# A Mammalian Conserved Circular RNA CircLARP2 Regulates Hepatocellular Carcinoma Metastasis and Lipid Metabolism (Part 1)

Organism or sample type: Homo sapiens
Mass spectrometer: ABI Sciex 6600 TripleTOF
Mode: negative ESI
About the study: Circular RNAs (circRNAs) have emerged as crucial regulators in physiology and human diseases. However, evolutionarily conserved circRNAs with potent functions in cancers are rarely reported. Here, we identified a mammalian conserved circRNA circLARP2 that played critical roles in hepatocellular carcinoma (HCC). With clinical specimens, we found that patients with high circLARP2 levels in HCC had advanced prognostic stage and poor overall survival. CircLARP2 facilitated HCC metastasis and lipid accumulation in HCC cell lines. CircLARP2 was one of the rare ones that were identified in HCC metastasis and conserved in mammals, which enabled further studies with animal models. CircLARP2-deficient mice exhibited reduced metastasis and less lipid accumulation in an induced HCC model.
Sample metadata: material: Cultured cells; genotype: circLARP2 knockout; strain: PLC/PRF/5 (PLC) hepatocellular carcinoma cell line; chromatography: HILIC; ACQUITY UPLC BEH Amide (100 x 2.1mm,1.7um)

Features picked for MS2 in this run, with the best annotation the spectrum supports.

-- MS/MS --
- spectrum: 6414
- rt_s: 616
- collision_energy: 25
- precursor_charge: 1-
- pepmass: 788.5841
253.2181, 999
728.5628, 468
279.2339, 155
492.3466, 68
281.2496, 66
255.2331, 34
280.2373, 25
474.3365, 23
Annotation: C43H83NO9P-; most likely C42H82NO7P as [M+HCOO]-. No structure assigned. Likely class: Glycerophospholipids.
Peak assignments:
- m/z 253.2181 C16H29O2-
- m/z 279.2339 C18H31O2-
- m/z 281.2496 C18H33O2-
- m/z 492.3466 C25H51NO6P-
- m/z 728.5628 C41H79NO7P- (C2H4O2 lost)

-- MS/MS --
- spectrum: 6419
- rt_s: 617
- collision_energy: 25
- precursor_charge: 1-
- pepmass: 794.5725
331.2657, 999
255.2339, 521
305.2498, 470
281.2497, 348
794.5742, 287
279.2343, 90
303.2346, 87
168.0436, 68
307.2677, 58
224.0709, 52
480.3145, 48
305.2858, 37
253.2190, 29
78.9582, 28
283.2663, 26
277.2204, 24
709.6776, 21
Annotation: Ion formula C45H81NO8P-; adduct and structure open.
Peak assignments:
- m/z 168.0436 C4H11NO4P-
- m/z 224.0709 C7H15NO5P-
- m/z 255.2339 C16H31O2-
- m/z 279.2343 C18H31O2-
- m/z 281.2497 C18H33O2-
- m/z 303.2346 C20H31O2-
- m/z 305.2498 C20H33O2-
- m/z 331.2657 C22H35O2-
- m/z 794.5742 C45H81NO8P- (precursor)

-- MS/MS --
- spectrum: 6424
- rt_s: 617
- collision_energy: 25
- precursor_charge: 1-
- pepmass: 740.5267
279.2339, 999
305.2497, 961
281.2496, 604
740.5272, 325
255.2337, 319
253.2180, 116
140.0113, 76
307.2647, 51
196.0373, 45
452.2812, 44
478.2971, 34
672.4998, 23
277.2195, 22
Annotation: Fragments are those of a phosphatidylethanolamine. Mass fits PE 36:3, C41H76NO8P, as [M-H]-. Only the total of carbons and double bonds is known.
Peak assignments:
- m/z 140.0113 C2H7NO4P-
- m/z 253.2180 C16H29O2-
- m/z 255.2337 C16H31O2-
- m/z 279.2339 C18H31O2-
- m/z 281.2496 C18H33O2-
- m/z 305.2497 C20H33O2-
- m/z 307.2647 C20H35O2-
- m/z 740.5272 C41H75NO8P- (precursor)

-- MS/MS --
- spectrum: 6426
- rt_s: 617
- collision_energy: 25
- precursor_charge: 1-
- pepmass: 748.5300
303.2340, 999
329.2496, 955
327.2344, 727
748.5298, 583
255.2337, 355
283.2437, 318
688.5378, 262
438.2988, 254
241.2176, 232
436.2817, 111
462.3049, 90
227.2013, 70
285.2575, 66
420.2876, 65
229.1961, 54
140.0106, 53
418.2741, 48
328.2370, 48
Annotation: C43H75NO7P-; most likely C43H76NO7P as [M-H]-. No structure assigned. Likely class: Glycerophospholipids.
Peak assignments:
- m/z 229.1961 C17H25-
- m/z 241.2176 C15H29O2-
- m/z 255.2337 C16H31O2-
- m/z 283.2437 C21H31-
- m/z 303.2340 C20H31O2-
- m/z 327.2344 C22H31O2-
- m/z 329.2496 C22H33O2-
- m/z 418.2741 C21H41NO5P-
- m/z 748.5298 C43H75NO7P- (precursor)

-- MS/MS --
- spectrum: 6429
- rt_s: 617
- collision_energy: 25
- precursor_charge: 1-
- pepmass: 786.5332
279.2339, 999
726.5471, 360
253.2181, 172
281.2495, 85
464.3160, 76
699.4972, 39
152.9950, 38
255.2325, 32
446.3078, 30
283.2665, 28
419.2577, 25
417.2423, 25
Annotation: Ion formula C42H77NO10P-; adduct and structure open. Likely class: Glycerophospholipids.
Peak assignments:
- m/z 253.2181 C16H29O2-
- m/z 279.2339 C18H31O2-
- m/z 281.2495 C18H33O2-
- m/z 464.3160 C23H47NO6P-

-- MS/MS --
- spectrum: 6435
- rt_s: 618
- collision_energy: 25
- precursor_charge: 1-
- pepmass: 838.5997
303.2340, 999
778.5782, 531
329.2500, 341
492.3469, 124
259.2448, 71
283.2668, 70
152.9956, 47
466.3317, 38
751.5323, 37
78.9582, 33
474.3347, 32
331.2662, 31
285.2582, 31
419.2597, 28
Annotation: C47H85NO9P-; most likely C46H84NO7P as [M+HCOO]-. No structure assigned. Likely class: Glycerophospholipids.
Peak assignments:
- m/z 152.9956 C3H6O5P-
- m/z 259.2448 C19H31-
- m/z 303.2340 C20H31O2-
- m/z 329.2500 C22H33O2-
- m/z 492.3469 C25H51NO6P-
- m/z 778.5782 C45H81NO7P- (C2H4O2 lost)

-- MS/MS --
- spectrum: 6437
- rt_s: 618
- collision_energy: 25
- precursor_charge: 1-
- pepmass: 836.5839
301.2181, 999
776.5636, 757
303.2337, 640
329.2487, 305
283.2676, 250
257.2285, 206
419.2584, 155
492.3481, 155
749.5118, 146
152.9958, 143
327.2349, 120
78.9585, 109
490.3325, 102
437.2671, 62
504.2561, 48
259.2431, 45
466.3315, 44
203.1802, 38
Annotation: Lipid PC O-38:6 (C46H82NO7P, [M+HCOO]-); chains and positions are not fixed.
Peak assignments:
- m/z 78.9585 O3P-
- m/z 152.9958 C3H6O5P-
- m/z 257.2285 C19H29-
- m/z 259.2431 C19H31-
- m/z 301.2181 C20H29O2-
- m/z 303.2337 C20H31O2-
- m/z 327.2349 C22H31O2-
- m/z 329.2487 C22H33O2-
- m/z 419.2584 C21H40O6P-
- m/z 466.3315 C23H49NO6P-
- m/z 490.3325 C25H49NO6P-
- m/z 492.3481 C25H51NO6P-
- m/z 776.5636 C45H79NO7P- (C2H4O2 lost)

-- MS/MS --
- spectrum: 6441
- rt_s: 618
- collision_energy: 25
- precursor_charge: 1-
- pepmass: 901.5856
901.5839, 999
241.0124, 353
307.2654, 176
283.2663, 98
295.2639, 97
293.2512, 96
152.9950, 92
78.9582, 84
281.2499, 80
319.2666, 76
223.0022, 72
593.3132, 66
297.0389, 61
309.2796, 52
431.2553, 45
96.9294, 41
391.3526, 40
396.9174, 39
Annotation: phosphatidylinositol; PI 39:3; C48H87O13P; [M-H]-.
Peak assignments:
- m/z 223.0022 C6H8O7P-
- m/z 241.0124 C6H10O8P-
- m/z 281.2499 C18H33O2-
- m/z 297.0389 C9H14O9P-
- m/z 307.2654 C20H35O2-
- m/z 593.3132 C28H50O11P-
- m/z 901.5839 C48H86O13P- (precursor)

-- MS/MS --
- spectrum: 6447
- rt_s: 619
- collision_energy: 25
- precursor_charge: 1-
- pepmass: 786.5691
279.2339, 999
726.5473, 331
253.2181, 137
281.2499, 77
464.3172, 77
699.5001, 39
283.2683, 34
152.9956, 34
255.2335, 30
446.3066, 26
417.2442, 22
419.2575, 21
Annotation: Lipid PC O-34:3 (C42H80NO7P, [M+HCOO]-); chains and positions are not fixed.
Peak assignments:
- m/z 253.2181 C16H29O2-
- m/z 279.2339 C18H31O2-
- m/z 281.2499 C18H33O2-
- m/z 464.3172 C23H47NO6P-
- m/z 726.5473 C41H77NO7P- (C2H4O2 lost)

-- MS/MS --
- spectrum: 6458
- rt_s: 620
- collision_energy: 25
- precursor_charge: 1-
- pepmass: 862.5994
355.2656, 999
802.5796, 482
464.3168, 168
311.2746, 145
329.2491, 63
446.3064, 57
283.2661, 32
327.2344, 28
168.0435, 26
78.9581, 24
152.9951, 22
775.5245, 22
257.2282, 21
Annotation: C49H85NO9P-; most likely C48H84NO7P as [M+HCOO]-. No structure assigned. Likely class: Glycerophospholipids.
Peak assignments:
- m/z 311.2746 C23H35-
- m/z 329.2491 C22H33O2-
- m/z 355.2656 C24H35O2-
- m/z 446.3064 C23H45NO5P-
- m/z 464.3168 C23H47NO6P-
- m/z 802.5796 C47H81NO7P- (C2H4O2 lost)

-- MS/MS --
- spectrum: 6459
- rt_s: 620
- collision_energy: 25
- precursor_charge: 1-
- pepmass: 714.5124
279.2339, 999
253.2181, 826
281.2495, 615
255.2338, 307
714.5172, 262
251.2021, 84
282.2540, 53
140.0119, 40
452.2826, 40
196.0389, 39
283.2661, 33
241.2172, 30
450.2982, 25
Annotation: [M-H]- of PE 34:2, C39H74NO8P (rule-based lipid annotation).
Peak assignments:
- m/z 140.0119 C2H7NO4P-
- m/z 251.2021 C16H27O2-
- m/z 253.2181 C16H29O2-
- m/z 255.2338 C16H31O2-
- m/z 279.2339 C18H31O2-
- m/z 281.2495 C18H33O2-
- m/z 714.5172 C39H73NO8P- (precursor)

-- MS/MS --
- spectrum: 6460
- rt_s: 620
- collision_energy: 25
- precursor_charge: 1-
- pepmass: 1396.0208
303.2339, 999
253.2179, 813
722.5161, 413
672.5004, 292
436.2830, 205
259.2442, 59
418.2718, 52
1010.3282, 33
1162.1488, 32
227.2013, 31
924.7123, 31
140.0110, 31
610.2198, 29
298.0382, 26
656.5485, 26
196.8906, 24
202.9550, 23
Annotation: Unknown.

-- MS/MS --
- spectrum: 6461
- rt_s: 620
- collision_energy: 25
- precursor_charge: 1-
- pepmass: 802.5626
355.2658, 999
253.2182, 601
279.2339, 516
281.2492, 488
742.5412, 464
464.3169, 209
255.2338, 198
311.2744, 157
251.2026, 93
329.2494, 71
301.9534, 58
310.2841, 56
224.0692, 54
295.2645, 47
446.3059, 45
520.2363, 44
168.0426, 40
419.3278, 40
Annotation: Fragments are those of a phosphatidylcholine. Mass fits PC 34:2, C42H80NO8P, as [M+HCOO]-.
Peak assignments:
- m/z 168.0426 C4H11NO4P-
- m/z 224.0692 C7H15NO5P-
- m/z 251.2026 C16H27O2-
- m/z 253.2182 C16H29O2-
- m/z 255.2338 C16H31O2-
- m/z 279.2339 C18H31O2-
- m/z 281.2492 C18H33O2-
- m/z 295.2645 C19H35O2-
- m/z 329.2494 C22H33O2-
- m/z 355.2658 C24H35O2-
- m/z 446.3059 C23H45NO5P-
- m/z 464.3169 C23H47NO6P-
- m/z 742.5412 C41H77NO8P- (C2H4O2 lost)

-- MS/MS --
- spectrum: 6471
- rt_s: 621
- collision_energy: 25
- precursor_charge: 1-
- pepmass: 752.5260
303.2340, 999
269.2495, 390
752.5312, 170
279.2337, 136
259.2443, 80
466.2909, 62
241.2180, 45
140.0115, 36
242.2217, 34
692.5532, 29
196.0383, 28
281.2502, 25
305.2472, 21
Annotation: phosphatidylethanolamine; PE 17:0_20:4; C42H76NO8P; [M-H]-.
Peak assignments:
- m/z 241.2180 C15H29O2-
- m/z 259.2443 C19H31-
- m/z 269.2495 C17H33O2-
- m/z 279.2337 C18H31O2-
- m/z 303.2340 C20H31O2-
- m/z 752.5312 C42H75NO8P- (precursor)

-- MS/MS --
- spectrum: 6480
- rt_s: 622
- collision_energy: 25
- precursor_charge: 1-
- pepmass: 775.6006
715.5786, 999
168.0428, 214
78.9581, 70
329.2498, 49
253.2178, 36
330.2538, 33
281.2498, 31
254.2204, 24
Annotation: [M+HCOO]- of SM 36:1;O2, C41H83N2O6P (rule-based lipid annotation).
Peak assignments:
- m/z 168.0428 C4H11NO4P-
- m/z 329.2498 C22H33O2-
- m/z 715.5786 C40H80N2O6P- (C2H4O2 lost)

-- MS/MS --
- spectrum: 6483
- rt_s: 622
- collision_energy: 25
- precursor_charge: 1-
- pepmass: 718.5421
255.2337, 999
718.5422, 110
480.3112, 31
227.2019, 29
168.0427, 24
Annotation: Ion formula C39H77NO8P-; adduct and structure open. Likely class: Glycerophospholipids.
Peak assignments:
- m/z 255.2337 C16H31O2-
- m/z 718.5422 C39H77NO8P- (precursor)

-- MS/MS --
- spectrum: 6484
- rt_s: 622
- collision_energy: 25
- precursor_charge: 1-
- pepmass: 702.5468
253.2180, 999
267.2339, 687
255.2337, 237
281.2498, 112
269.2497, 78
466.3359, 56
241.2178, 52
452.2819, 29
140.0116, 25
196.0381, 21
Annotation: Lipid PC O-31:1 (C39H78NO7P, [M-H]-); chains and positions are not fixed.
Peak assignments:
- m/z 241.2178 C15H29O2-
- m/z 253.2180 C16H29O2-
- m/z 255.2337 C16H31O2-
- m/z 267.2339 C17H31O2-
- m/z 269.2497 C17H33O2-
- m/z 281.2498 C18H33O2-

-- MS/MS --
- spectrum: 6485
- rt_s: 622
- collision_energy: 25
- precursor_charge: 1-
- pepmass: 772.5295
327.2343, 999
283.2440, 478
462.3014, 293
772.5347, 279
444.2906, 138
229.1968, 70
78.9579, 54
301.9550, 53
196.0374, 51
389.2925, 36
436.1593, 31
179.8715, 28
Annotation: Ion formula C45H75NO7P-; adduct and structure open.
Peak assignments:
- m/z 229.1968 C17H25-
- m/z 283.2440 C21H31-
- m/z 327.2343 C22H31O2-
- m/z 444.2906 C23H43NO5P-
- m/z 462.3014 C23H45NO6P-
- m/z 772.5347 C45H75NO7P- (precursor)

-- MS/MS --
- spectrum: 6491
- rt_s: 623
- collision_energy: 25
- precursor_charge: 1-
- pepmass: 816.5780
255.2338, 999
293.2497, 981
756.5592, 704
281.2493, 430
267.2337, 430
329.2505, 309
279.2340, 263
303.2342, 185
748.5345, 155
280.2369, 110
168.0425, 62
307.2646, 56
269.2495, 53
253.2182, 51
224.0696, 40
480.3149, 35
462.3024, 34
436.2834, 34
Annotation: Lipid: PC 35:2 (C43H82NO8P, [M+HCOO]-).
Peak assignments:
- m/z 253.2182 C16H29O2-
- m/z 255.2338 C16H31O2-
- m/z 267.2337 C17H31O2-
- m/z 269.2495 C17H33O2-
- m/z 279.2340 C18H31O2-
- m/z 281.2493 C18H33O2-
- m/z 293.2497 C19H33O2-
- m/z 303.2342 C20H31O2-
- m/z 307.2646 C20H35O2-
- m/z 329.2505 C22H33O2-
- m/z 756.5592 C42H79NO8P- (C2H4O2 lost)

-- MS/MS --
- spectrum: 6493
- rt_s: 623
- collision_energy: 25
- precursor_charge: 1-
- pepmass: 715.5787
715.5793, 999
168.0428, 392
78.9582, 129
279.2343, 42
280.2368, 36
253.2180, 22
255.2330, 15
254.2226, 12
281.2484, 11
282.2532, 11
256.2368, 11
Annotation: C40H80N2O6P-; most likely C40H81N2O6P as [M-H]-. No structure assigned.
Peak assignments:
- m/z 168.0428 C4H11NO4P-
- m/z 253.2180 C16H29O2-
- m/z 279.2343 C18H31O2-
- m/z 715.5793 C40H80N2O6P- (precursor)

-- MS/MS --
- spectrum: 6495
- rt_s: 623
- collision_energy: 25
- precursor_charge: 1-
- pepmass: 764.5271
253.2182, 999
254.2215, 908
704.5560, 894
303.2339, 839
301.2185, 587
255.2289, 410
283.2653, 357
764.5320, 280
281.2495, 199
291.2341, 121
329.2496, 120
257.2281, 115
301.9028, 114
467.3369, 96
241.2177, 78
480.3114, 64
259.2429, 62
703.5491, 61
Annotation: C43H75NO8P-; most likely C43H76NO8P as [M-H]-. No structure assigned. Likely class: Glycerophospholipids.
Peak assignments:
- m/z 241.2177 C15H29O2-
- m/z 253.2182 C16H29O2-
- m/z 257.2281 C19H29-
- m/z 281.2495 C18H33O2-
- m/z 283.2653 C18H35O2-
- m/z 291.2341 C19H31O2-
- m/z 301.2185 C20H29O2-
- m/z 303.2339 C20H31O2-
- m/z 329.2496 C22H33O2-
- m/z 480.3114 C23H47NO7P-
- m/z 764.5320 C43H75NO8P- (precursor)

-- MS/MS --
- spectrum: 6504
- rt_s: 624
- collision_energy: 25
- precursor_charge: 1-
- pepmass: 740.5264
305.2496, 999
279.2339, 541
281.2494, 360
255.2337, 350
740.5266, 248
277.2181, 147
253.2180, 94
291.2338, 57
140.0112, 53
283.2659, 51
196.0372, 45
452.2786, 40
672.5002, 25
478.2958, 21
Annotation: Level 3: PE 36:3 | C41H76NO8P | [M-H]-.
Peak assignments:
- m/z 253.2180 C16H29O2-
- m/z 255.2337 C16H31O2-
- m/z 277.2181 C18H29O2-
- m/z 279.2339 C18H31O2-
- m/z 281.2494 C18H33O2-
- m/z 283.2659 C18H35O2-
- m/z 291.2338 C19H31O2-
- m/z 305.2496 C20H33O2-
- m/z 452.2786 C21H43NO7P-
- m/z 740.5266 C41H75NO8P- (precursor)

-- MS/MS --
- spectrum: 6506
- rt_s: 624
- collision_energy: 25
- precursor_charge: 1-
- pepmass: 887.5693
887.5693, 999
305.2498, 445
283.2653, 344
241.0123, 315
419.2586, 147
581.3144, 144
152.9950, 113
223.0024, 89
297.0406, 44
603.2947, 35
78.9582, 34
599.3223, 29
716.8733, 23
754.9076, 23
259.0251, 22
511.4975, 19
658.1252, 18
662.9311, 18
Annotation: Fragments are those of a phosphatidylinositol. Mass fits PI 18:0_20:3, C47H85O13P, as [M-H]-.
Peak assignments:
- m/z 223.0024 C6H8O7P-
- m/z 241.0123 C6H10O8P-
- m/z 259.0251 C13H7O6-
- m/z 283.2653 C18H35O2-
- m/z 297.0406 C16H9O6-
- m/z 305.2498 C20H33O2-
- m/z 419.2586 C21H40O6P-
- m/z 599.3223 C27H52O12P-
- m/z 603.2947 C29H48O11P-
- m/z 887.5693 C47H84O13P- (precursor)

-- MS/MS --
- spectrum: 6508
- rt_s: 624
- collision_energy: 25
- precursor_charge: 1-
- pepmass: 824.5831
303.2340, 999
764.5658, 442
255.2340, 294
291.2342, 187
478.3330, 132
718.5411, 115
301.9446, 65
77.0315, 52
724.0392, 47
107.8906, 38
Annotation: C46H83NO9P-; most likely C45H82NO7P as [M+HCOO]-. No structure assigned. Likely class: Glycerophospholipids.
Peak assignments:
- m/z 255.2340 C16H31O2-
- m/z 291.2342 C19H31O2-
- m/z 303.2340 C20H31O2-
- m/z 478.3330 C24H49NO6P-
- m/z 718.5411 C39H77NO8P-

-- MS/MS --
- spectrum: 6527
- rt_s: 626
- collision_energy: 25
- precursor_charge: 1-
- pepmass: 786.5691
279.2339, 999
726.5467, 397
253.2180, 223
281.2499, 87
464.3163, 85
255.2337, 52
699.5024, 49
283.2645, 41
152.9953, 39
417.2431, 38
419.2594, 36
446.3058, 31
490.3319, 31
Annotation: Lipid PC O-34:3 (C42H80NO7P, [M+HCOO]-); chains and positions are not fixed.
Peak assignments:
- m/z 253.2180 C16H29O2-
- m/z 255.2337 C16H31O2-
- m/z 279.2339 C18H31O2-
- m/z 281.2499 C18H33O2-
- m/z 283.2645 C18H35O2-
- m/z 464.3163 C23H47NO6P-
- m/z 726.5467 C41H77NO7P- (C2H4O2 lost)

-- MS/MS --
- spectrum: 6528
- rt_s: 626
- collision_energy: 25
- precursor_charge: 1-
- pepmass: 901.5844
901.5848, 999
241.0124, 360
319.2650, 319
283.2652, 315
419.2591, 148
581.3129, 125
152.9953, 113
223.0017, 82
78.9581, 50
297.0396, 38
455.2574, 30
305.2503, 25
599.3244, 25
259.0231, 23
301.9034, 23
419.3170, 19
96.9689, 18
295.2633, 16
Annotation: phosphatidylinositol; PI 18:0_21:3; C48H87O13P; [M-H]-.
Peak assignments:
- m/z 96.9689 H2O4P-
- m/z 223.0017 C6H8O7P-
- m/z 241.0124 C6H10O8P-
- m/z 259.0231 C6H12O9P-
- m/z 283.2652 C18H35O2-
- m/z 297.0396 C9H14O9P-
- m/z 305.2503 C20H33O2-
- m/z 319.2650 C21H35O2-
- m/z 419.2591 C21H40O6P-
- m/z 419.3170 C26H43O4-
- m/z 455.2574 C24H40O6P-
- m/z 581.3129 C27H50O11P-
- m/z 901.5848 C48H86O13P- (precursor)

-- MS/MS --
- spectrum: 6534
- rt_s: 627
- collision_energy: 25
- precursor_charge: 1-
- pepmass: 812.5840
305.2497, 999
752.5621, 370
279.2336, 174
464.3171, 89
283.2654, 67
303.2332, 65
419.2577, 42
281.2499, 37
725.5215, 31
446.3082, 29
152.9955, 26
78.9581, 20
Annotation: C45H83NO9P-; most likely C44H82NO7P as [M+HCOO]-. No structure assigned. Likely class: Glycerophospholipids.
Peak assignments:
- m/z 279.2336 C18H31O2-
- m/z 283.2654 C18H35O2-
- m/z 303.2332 C20H31O2-
- m/z 305.2497 C20H33O2-
- m/z 419.2577 C21H40O6P-
- m/z 464.3171 C23H47NO6P-
- m/z 752.5621 C43H79NO7P- (C2H4O2 lost)

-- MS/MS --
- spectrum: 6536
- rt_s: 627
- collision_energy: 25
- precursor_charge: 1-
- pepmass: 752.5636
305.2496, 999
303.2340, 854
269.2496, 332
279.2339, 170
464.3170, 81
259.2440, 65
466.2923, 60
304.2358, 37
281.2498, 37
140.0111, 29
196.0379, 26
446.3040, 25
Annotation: C43H79NO7P-; most likely C43H80NO7P as [M-H]-. No structure assigned. Likely class: Glycerophospholipids.
Peak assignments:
- m/z 259.2440 C19H31-
- m/z 269.2496 C17H33O2-
- m/z 279.2339 C18H31O2-
- m/z 303.2340 C20H31O2-
- m/z 305.2496 C20H33O2-
- m/z 464.3170 C23H47NO6P-

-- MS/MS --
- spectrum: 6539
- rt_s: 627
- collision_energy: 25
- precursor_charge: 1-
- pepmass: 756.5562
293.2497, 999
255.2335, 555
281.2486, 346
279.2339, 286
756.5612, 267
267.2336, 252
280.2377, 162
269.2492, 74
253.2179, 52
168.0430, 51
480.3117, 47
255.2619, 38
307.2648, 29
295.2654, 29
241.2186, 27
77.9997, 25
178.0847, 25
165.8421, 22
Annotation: C42H79NO8P-; most likely C42H80NO8P as [M-H]-. No structure assigned. Likely class: Glycerophospholipids.
Peak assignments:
- m/z 168.0430 C4H11NO4P-
- m/z 253.2179 C16H29O2-
- m/z 255.2335 C16H31O2-
- m/z 267.2336 C17H31O2-
- m/z 269.2492 C17H33O2-
- m/z 279.2339 C18H31O2-
- m/z 281.2486 C18H33O2-
- m/z 293.2497 C19H33O2-
- m/z 480.3117 C23H47NO7P-
- m/z 756.5612 C42H79NO8P- (precursor)
